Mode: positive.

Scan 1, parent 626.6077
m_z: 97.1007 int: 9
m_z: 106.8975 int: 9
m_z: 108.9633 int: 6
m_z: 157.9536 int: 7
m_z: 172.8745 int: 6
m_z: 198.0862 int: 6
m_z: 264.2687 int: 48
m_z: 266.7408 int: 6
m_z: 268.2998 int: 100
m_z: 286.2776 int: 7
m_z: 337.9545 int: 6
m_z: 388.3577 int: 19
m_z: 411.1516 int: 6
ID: Composition C39H80NO4+; not identified further. tR 66.0 min.
Peak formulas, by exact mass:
  268.2998: C18H38N+
  264.2687: C18H34N+
  97.1007: C7H13+

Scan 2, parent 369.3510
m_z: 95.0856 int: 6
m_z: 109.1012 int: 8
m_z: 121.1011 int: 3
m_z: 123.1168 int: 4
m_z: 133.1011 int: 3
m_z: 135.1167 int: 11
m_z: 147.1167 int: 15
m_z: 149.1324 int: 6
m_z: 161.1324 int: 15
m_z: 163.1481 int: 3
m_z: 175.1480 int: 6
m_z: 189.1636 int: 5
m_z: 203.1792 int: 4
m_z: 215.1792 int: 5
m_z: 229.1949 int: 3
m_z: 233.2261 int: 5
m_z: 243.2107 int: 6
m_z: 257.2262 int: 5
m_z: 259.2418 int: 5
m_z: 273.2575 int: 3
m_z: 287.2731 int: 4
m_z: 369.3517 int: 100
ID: Composition C27H45+; not identified further. tR 67.8 min.
Peak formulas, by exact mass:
  369.3517: C27H45+ precursor
  287.2731: C21H35+ loss of C6H10
  273.2575: C20H33+ loss of C7H12
  259.2418: C19H31+
  257.2262: C19H29+
  243.2107: C18H27+
  233.2261: C17H29+
  229.1949: C17H25+
  215.1792: C16H23+
  203.1792: C15H23+
  189.1636: C14H21+
  175.1480: C13H19+
  163.1481: C12H19+
  161.1324: C12H17+
  149.1324: C11H17+
  147.1167: C11H15+
  135.1167: C10H15+
  133.1011: C10H13+
  123.1168: C9H15+
  121.1011: C9H13+
  109.1012: C8H13+
  95.0856: C7H11+

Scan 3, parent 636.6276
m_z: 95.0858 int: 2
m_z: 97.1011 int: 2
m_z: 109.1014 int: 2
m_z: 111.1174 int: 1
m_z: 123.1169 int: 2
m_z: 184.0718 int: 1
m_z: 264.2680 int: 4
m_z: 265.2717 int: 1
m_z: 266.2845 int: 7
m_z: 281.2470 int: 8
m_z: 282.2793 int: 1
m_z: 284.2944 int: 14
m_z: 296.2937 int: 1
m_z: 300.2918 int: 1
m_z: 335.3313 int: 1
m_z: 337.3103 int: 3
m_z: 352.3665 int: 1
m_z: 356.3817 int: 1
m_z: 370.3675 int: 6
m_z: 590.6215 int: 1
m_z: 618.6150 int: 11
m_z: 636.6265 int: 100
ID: Likely formula C41H81NO3 ([M+H]+, ion C41H82NO3+). tR 65.1 min.
Peak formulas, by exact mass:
  636.6265: C41H82NO3+ precursor
  618.6150: C41H80NO2+ loss of H2O
  590.6215: C40H80NO+ loss of CH2O2
  370.3675: C23H48NO2+
  337.3103: C22H41O2+
  335.3313: C23H43O+
  296.2937: C19H38NO+
  284.2944: C18H38NO+
  282.2793: C18H36NO+
  281.2470: C18H33O2+
  266.2845: C18H36N+
  264.2680: C18H34N+
  123.1169: C9H15+
  111.1174: C8H15+
  109.1014: C8H13+
  97.1011: C7H13+
  95.0858: C7H11+

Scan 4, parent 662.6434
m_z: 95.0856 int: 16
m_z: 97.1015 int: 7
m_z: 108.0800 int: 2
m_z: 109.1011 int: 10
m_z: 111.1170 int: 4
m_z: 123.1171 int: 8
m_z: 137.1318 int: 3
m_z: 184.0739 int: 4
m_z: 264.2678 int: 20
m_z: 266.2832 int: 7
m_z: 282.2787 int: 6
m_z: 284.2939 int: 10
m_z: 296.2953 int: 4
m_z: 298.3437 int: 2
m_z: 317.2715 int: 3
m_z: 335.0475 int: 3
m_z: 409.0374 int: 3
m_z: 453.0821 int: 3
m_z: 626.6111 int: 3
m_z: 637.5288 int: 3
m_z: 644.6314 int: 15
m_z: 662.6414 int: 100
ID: ceramide; Cer 18:1;O2/25:1; C43H83NO3; [M+H]+. tR 65.0 min.
Peak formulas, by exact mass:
  662.6414: C43H84NO3+ precursor
  644.6314: C43H82NO2+ loss of H2O
  317.2715: C21H35NO+•
  296.2953: C19H38NO+
  284.2939: C18H38NO+
  282.2787: C18H36NO+
  266.2832: C18H36N+
  264.2678: C18H34N+
  137.1318: C10H17+
  123.1171: C9H15+
  111.1170: C8H15+
  109.1011: C8H13+
  108.0800: C7H10N+
  97.1015: C7H13+
  95.0856: C7H11+

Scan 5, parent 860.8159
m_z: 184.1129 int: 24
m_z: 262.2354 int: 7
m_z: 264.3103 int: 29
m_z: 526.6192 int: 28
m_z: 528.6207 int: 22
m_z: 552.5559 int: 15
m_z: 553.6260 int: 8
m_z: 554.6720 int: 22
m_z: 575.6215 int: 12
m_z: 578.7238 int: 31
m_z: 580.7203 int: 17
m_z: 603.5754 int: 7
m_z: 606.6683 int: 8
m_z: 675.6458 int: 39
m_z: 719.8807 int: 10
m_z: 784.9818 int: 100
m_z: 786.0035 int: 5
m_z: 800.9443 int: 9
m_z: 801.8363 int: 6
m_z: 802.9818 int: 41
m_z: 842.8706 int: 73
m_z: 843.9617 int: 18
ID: No confident match or formula. tR 68.0 min.

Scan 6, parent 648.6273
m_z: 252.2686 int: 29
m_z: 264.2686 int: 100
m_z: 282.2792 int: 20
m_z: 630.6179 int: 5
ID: Lipid: Cer 18:1;O2/24:1 (C42H81NO3, [M+H]+). Double-bond positions are not determined. tR 65.2 min.
Peak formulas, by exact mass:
  630.6179: C42H80NO2+ loss of H2O
  282.2792: C18H36NO+
  264.2686: C18H34N+
  252.2686: C17H34N+

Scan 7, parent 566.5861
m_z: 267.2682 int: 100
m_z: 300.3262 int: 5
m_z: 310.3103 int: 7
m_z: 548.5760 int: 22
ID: Likely formula C37H75NO2 ([M+H]+, ion C37H76NO2+). tR 64.8 min.
Peak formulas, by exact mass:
  548.5760: C37H74NO+ loss of H2O
  310.3103: C20H40NO+
  300.3262: C19H42NO+
  267.2682: C18H35O+

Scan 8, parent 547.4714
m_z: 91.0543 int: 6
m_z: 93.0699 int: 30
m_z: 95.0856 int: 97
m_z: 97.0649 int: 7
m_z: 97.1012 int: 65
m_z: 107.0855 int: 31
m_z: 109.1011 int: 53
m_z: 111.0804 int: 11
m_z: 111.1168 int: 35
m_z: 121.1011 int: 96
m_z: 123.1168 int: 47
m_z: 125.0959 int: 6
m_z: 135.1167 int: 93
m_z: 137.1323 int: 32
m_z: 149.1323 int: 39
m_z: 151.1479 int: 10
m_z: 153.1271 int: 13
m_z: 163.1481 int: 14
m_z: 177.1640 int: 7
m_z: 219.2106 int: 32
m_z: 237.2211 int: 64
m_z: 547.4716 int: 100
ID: Likely formula C35H64O5 ([M+H-H2O]+, ion C35H63O4+). tR 65.2 min.
Peak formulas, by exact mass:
  547.4716: C35H63O4+ precursor
  237.2211: C16H29O+
  219.2106: C16H27+
  177.1640: C13H21+
  163.1481: C12H19+
  153.1271: C10H17O+
  151.1479: C11H19+
  149.1323: C11H17+
  137.1323: C10H17+
  135.1167: C10H15+
  125.0959: C8H13O+
  123.1168: C9H15+
  121.1011: C9H13+
  111.1168: C8H15+
  111.0804: C7H11O+
  109.1011: C8H13+
  107.0855: C8H11+
  97.1012: C7H13+
  97.0649: C6H9O+
  95.0856: C7H11+
  93.0699: C7H9+
  91.0543: C7H7+

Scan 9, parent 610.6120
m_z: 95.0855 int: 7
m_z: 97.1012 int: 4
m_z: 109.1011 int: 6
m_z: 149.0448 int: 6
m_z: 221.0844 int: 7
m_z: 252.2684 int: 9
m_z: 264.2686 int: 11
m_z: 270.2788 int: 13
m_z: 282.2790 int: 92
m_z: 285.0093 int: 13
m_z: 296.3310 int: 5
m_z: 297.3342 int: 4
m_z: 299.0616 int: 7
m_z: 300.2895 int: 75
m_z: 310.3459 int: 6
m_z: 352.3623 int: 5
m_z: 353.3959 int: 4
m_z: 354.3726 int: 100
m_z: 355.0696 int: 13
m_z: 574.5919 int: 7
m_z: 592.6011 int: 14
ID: Lipid Cer 39:0;O2 (C39H79NO3, [M+H]+); chains and positions are not fixed. tR 66.4 min.
Peak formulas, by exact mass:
  592.6011: C39H78NO2+ loss of H2O
  574.5919: C39H76NO+ loss of 2 H2O
  354.3726: C23H48NO+
  310.3459: C21H44N+
  300.2895: C18H38NO2+
  296.3310: C20H42N+
  282.2790: C18H36NO+
  270.2788: C17H36NO+
  264.2686: C18H34N+
  252.2684: C17H34N+
  109.1011: C8H13+
  97.1012: C7H13+
  95.0855: C7H11+

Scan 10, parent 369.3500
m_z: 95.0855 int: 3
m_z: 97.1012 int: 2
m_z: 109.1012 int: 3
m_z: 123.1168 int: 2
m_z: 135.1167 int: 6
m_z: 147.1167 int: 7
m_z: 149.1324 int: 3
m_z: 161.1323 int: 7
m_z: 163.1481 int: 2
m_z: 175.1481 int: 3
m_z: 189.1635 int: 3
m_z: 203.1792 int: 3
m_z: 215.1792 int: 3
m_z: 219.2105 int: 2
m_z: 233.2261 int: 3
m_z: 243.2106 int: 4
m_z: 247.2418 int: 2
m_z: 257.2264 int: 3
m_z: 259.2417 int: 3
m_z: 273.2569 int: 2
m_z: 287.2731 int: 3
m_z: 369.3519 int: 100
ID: Composition C27H45+; not identified further. tR 69.0 min.
Peak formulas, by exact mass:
  369.3519: C27H45+ precursor
  287.2731: C21H35+ loss of C6H10
  273.2569: C20H33+ loss of C7H12
  259.2417: C19H31+
  257.2264: C19H29+
  247.2418: C18H31+
  243.2106: C18H27+
  233.2261: C17H29+
  219.2105: C16H27+
  215.1792: C16H23+
  203.1792: C15H23+
  189.1635: C14H21+
  175.1481: C13H19+
  163.1481: C12H19+
  161.1323: C12H17+
  149.1324: C11H17+
  147.1167: C11H15+
  135.1167: C10H15+
  123.1168: C9H15+
  109.1012: C8H13+
  97.1012: C7H13+
  95.0855: C7H11+

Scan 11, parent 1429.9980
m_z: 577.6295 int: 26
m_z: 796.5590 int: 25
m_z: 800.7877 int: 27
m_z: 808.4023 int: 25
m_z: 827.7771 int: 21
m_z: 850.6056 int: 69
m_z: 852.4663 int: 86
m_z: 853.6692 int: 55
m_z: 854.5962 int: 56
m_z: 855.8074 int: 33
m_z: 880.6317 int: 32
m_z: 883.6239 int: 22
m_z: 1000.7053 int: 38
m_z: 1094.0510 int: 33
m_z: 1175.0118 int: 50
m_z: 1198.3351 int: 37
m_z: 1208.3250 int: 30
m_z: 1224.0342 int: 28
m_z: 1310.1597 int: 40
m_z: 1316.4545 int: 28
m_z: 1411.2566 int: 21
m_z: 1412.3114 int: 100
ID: Unknown. tR 66.0 min.

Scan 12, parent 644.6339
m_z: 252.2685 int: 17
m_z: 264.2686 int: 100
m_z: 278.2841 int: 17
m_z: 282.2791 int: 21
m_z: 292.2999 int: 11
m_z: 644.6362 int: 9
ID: [M+H-H2O]+ of Cer 18:1;O2/25:1, C43H83NO3 (rule-based lipid annotation). Double-bond positions are not determined. tR 64.9 min.
Peak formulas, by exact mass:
  644.6362: C43H82NO2+ precursor
  292.2999: C20H38N+
  282.2791: C18H36NO+
  278.2841: C19H36N+
  264.2686: C18H34N+
  252.2685: C17H34N+

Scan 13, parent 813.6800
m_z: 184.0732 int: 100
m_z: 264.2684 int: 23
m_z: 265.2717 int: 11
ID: Lipid: SM 42:2;O2 (C47H93N2O6P, [M+H]+). tR 68.9 min.
Peak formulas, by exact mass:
  264.2684: C18H34N+
  184.0732: C5H15NO4P+

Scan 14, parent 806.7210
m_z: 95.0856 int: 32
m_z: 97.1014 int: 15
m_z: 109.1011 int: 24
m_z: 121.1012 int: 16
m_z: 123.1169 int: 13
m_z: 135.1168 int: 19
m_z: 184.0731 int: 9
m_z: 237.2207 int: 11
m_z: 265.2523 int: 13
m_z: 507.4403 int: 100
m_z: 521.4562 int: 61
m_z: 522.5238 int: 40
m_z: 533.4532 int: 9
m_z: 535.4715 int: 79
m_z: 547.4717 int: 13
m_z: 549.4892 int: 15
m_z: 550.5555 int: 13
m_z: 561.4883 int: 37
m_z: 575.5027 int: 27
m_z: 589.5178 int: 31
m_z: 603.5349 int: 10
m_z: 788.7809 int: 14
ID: Composition C50H96NO6+; not identified further. tR 69.1 min.
Peak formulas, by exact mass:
  603.5349: C39H71O4+
  589.5178: C38H69O4+
  575.5027: C37H67O4+
  561.4883: C36H65O4+
  550.5555: C36H72NO2+
  549.4892: C35H65O4+
  547.4717: C35H63O4+
  535.4715: C34H63O4+
  533.4532: C34H61O4+
  522.5238: C34H68NO2+
  521.4562: C33H61O4+
  507.4403: C32H59O4+
  265.2523: C18H33O+
  237.2207: C16H29O+
  135.1168: C10H15+
  123.1169: C9H15+
  121.1012: C9H13+
  109.1011: C8H13+
  97.1014: C7H13+
  95.0856: C7H11+

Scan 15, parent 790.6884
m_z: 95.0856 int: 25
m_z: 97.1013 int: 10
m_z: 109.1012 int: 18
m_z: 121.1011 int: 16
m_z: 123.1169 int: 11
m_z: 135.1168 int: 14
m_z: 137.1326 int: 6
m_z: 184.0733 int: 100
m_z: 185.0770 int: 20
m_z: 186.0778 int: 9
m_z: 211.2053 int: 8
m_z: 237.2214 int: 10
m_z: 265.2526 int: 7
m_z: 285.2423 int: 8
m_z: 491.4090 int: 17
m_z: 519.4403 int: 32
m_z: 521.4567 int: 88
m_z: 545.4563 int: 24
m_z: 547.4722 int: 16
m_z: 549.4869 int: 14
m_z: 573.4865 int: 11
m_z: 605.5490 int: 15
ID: Lipid: TG 46:3 (C49H88O6, [M+NH4]+). Only the total of carbons and double bonds is known. tR 68.4 min.
Peak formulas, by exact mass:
  605.5490: C39H73O4+
  573.4865: C37H65O4+
  549.4869: C35H65O4+
  547.4722: C35H63O4+
  545.4563: C35H61O4+
  521.4567: C33H61O4+
  519.4403: C33H59O4+
  491.4090: C31H55O4+
  285.2423: C17H33O3+
  265.2526: C18H33O+
  237.2214: C16H29O+
  211.2053: C14H27O+
  137.1326: C10H17+
  135.1168: C10H15+
  123.1169: C9H15+
  121.1011: C9H13+
  109.1012: C8H13+
  97.1013: C7H13+
  95.0856: C7H11+

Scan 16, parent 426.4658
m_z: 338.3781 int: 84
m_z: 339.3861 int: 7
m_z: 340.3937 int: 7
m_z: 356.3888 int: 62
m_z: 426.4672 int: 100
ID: Composition C28H60NO+; not identified further. tR 68.0 min.
Peak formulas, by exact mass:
  426.4672: C28H60NO+ precursor
  356.3888: C23H50NO+ loss of C5H10
  340.3937: C23H50N+ loss of C5H10O
  338.3781: C23H48N+ loss of C5H12O

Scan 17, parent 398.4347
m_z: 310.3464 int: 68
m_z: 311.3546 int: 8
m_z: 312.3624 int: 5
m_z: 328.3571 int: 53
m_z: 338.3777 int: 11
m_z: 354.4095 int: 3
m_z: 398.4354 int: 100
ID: Composition C26H56NO+; not identified further. tR 66.3 min.
Peak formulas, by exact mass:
  398.4354: C26H56NO+ precursor
  354.4095: C24H52N+ loss of C2H4O
  338.3777: C23H48N+ loss of C3H8O
  328.3571: C21H46NO+ loss of C5H10
  312.3624: C21H46N+ loss of C5H10O
  310.3464: C21H44N+ loss of C5H12O

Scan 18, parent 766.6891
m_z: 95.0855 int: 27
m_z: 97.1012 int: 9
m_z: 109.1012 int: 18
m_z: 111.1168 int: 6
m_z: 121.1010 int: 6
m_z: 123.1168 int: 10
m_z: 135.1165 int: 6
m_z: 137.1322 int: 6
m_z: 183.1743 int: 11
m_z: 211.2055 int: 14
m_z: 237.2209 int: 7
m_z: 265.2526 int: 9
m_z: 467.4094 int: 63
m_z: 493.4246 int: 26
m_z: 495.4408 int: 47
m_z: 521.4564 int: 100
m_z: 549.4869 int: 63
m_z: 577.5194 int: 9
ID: Lipid: TG 44:1 (C47H88O6, [M+NH4]+). tR 68.5 min.
Peak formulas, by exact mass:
  577.5194: C37H69O4+
  549.4869: C35H65O4+
  521.4564: C33H61O4+
  495.4408: C31H59O4+
  493.4246: C31H57O4+
  467.4094: C29H55O4+
  265.2526: C18H33O+
  237.2209: C16H29O+
  211.2055: C14H27O+
  183.1743: C12H23O+
  137.1322: C10H17+
  135.1165: C10H15+
  123.1168: C9H15+
  121.1010: C9H13+
  111.1168: C8H15+
  109.1012: C8H13+
  97.1012: C7H13+
  95.0855: C7H11+

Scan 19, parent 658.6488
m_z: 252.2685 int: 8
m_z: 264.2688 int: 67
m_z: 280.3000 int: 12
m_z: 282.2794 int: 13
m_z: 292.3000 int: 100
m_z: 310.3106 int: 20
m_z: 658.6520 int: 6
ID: Cer 44:2;O2, C44H85NO3, [M+H-H2O]+; ceramide by its class-specific fragments. tR 65.7 min.
Peak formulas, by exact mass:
  658.6520: C44H84NO2+ precursor
  310.3106: C20H40NO+
  292.3000: C20H38N+
  282.2794: C18H36NO+
  280.3000: C19H38N+
  264.2688: C18H34N+
  252.2685: C17H34N+

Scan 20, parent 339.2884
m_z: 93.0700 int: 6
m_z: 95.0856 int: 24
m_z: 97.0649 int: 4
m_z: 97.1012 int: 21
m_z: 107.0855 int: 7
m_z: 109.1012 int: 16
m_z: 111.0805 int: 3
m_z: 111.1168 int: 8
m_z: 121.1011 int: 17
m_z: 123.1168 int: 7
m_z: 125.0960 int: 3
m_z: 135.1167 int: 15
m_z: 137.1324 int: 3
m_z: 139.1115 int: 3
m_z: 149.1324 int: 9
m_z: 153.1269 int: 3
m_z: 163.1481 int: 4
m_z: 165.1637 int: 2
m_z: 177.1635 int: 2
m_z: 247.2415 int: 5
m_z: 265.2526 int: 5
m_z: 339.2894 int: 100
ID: Composition C21H39O3+; not identified further. tR 66.4 min.
Peak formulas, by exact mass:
  339.2894: C21H39O3+ precursor
  265.2526: C18H33O+ loss of C3H6O2
  247.2415: C18H31+ loss of C3H8O3
  177.1635: C13H21+
  165.1637: C12H21+
  163.1481: C12H19+
  153.1269: C10H17O+
  149.1324: C11H17+
  139.1115: C9H15O+
  137.1324: C10H17+
  135.1167: C10H15+
  125.0960: C8H13O+
  123.1168: C9H15+
  121.1011: C9H13+
  111.1168: C8H15+
  111.0805: C7H11O+
  109.1012: C8H13+
  107.0855: C8H11+
  97.1012: C7H13+
  97.0649: C6H9O+
  95.0856: C7H11+
  93.0700: C7H9+

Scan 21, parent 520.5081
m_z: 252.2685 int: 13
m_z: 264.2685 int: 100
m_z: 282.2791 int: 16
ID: Fragments are those of a ceramide. Mass fits Cer 18:1;O2/16:0, C34H67NO3, as [M+H-H2O]+. Double-bond positions are not determined. tR 68.4 min.
Peak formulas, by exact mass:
  282.2791: C18H36NO+
  264.2685: C18H34N+
  252.2685: C17H34N+

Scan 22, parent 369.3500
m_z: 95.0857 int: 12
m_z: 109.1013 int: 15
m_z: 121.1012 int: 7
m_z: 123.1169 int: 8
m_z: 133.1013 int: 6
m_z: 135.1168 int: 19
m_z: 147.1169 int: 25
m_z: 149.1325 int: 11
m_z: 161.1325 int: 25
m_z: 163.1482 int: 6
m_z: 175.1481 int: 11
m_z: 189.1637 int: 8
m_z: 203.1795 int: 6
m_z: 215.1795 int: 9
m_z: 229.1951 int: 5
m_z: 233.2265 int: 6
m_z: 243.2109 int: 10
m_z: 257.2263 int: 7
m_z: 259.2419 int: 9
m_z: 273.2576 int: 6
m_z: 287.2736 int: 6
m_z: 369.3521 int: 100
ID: Composition C27H45+; not identified further. tR 66.8 min.
Peak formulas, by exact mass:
  369.3521: C27H45+ precursor
  287.2736: C21H35+ loss of C6H10
  273.2576: C20H33+ loss of C7H12
  259.2419: C19H31+
  257.2263: C19H29+
  243.2109: C18H27+
  233.2265: C17H29+
  229.1951: C17H25+
  215.1795: C16H23+
  203.1795: C15H23+
  189.1637: C14H21+
  175.1481: C13H19+
  163.1482: C12H19+
  161.1325: C12H17+
  149.1325: C11H17+
  147.1169: C11H15+
  135.1168: C10H15+
  133.1013: C10H13+
  123.1169: C9H15+
  121.1012: C9H13+
  109.1013: C8H13+
  95.0857: C7H11+

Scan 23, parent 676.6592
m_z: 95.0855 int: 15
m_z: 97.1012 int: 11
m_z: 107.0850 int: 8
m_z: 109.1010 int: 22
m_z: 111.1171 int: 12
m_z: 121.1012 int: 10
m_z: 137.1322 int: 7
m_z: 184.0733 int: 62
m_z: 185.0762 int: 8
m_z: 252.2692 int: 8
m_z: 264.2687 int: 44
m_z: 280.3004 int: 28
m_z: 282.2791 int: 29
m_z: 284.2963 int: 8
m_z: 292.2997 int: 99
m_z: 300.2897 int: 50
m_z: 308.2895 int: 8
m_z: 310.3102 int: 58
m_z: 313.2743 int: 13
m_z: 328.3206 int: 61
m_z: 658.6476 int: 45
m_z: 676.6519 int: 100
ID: Lipid: Cer 44:2;O2 (C44H85NO3, [M+H]+). tR 66.2 min.
Peak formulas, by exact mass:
  658.6476: C44H84NO2+ loss of H2O
  328.3206: C20H42NO2+
  313.2743: C19H37O3+
  310.3102: C20H40NO+
  300.2897: C18H38NO2+
  292.2997: C20H38N+
  284.2963: C18H38NO+
  282.2791: C18H36NO+
  280.3004: C19H38N+
  264.2687: C18H34N+
  252.2692: C17H34N+
  137.1322: C10H17+
  121.1012: C9H13+
  111.1171: C8H15+
  109.1010: C8H13+
  107.0850: C8H11+
  97.1012: C7H13+
  95.0855: C7H11+

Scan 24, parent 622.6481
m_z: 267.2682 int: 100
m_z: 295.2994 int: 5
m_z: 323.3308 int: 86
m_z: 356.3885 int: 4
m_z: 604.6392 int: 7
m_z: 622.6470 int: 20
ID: Best ion formula, uncertain: C41H84NO2+. tR 68.3 min.
Peak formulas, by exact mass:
  622.6470: C41H84NO2+ precursor
  604.6392: C41H82NO+ loss of H2O
  356.3885: C23H50NO+
  323.3308: C22H43O+
  295.2994: C20H39O+
  267.2682: C18H35O+

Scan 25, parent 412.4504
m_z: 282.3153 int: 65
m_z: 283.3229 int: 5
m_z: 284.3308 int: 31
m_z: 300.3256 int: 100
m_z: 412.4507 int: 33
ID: Likely formula C27H58NO ([M]+, ion C27H58NO+). tR 66.9 min.
Peak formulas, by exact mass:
  412.4507: C27H58NO+ precursor
  300.3256: C19H42NO+
  284.3308: C19H42N+
  282.3153: C19H40N+

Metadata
Species: Homo sapiens
MS platform: LTQ Orbitrap Velos
Run details: material: primary human airway epithelial cells; extract: MPLEx chloroform/methanol, lipid phase; treatment: icMERS-CoV infection; time: 12 h; method: lipidomics, positive mode, LC-MS/MS, LTQ Orbitrap Velos
Title: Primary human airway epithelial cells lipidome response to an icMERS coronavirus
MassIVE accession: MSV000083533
